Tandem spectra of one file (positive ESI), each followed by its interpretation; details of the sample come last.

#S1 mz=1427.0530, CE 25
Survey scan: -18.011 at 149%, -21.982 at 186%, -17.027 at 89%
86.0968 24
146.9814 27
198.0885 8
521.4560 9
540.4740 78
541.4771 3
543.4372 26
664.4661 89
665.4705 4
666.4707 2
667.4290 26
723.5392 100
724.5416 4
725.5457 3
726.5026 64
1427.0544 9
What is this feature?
Unassigned. Retention time: 484 s.

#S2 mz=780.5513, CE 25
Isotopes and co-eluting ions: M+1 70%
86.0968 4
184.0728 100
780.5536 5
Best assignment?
Likely formula C44H78NO8P ([M+H]+, ion C44H79NO8P+). (p = 1.00). Retention time: 485 s.
Peaks:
  184.0728 C5H15NO4P+
  780.5536 precursor

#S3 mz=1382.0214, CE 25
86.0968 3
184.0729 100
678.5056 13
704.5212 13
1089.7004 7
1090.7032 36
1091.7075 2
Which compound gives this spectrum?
Not annotated. Retention time: 485 s.

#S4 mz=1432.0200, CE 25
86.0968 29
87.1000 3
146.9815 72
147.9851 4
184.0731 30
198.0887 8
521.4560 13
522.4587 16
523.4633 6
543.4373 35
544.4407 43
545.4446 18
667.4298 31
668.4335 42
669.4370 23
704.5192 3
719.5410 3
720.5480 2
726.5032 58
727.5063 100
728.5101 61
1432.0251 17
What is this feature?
Unknown. Retention time: 485 s.

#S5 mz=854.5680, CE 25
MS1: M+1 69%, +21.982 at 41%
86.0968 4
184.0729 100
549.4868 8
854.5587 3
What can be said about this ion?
Fragments are those of a phosphatidylcholine. Mass fits PC 42:10, C50H80NO8P, as [M+H]+. Retention time: 486 s.
Peaks:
  86.0968 C5H12N+
  184.0729 C5H15NO4P+
  549.4868 C35H65O4+

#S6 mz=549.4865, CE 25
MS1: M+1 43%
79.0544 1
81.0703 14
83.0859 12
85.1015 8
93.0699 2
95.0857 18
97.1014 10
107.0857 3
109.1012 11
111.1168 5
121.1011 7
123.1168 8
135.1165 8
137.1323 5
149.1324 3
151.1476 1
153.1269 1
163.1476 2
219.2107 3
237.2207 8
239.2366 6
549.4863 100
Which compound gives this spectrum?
The ion is C35H65O4+. (p = 1.00). Retention time: 486 s.
Peaks:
  79.0544 C6H7+
  81.0703 C6H9+
  83.0859 C6H11+
  85.1015 C6H13+
  93.0699 C7H9+
  95.0857 C7H11+
  97.1014 C7H13+
  107.0857 C8H11+
  109.1012 C8H13+
  111.1168 C8H15+
  121.1011 C9H13+
  123.1168 C9H15+
  135.1165 C10H15+
  137.1323 C10H17+
  149.1324 C11H17+
  151.1476 C11H19+
  153.1269 C10H17O+
  163.1476 C12H19+
  219.2107 C16H27+
  237.2207 C16H29O+
  239.2366 C16H31O+
  549.4863 precursor

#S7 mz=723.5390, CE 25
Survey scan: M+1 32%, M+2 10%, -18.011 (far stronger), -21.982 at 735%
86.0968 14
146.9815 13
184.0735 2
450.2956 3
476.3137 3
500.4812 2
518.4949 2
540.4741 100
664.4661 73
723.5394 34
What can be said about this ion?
Lipid SM 34:2;O2 (C39H77N2O6P, [M+Na]+); chains and positions are not fixed. (p = 0.99). Retention time: 487 s.
Peaks:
  86.0968 C5H12N+
  146.9815 C2H5NaO4P+
  540.4741 C34H63NNaO2+ (loss of C5H14NO4P)
  664.4661 C36H68NNaO6P+ (loss of C3H9N)
  723.5394 precursor

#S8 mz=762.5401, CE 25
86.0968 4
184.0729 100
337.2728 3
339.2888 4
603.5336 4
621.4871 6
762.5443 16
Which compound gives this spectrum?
[M+H]+ of PC O-36:7, C44H76NO7P (rule-based lipid annotation). Only the total of carbons and double bonds is known. Retention time: 487 s.
Peaks:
  86.0968 C5H12N+
  184.0729 C5H15NO4P+
  762.5443 precursor

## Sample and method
Organism or sample type: Homo sapiens
Instrument: ABI Sciex 6600 TripleTOF
Strain: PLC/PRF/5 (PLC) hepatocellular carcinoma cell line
Genotype: circLARP2 knockout
Material: Cultured cells
Sample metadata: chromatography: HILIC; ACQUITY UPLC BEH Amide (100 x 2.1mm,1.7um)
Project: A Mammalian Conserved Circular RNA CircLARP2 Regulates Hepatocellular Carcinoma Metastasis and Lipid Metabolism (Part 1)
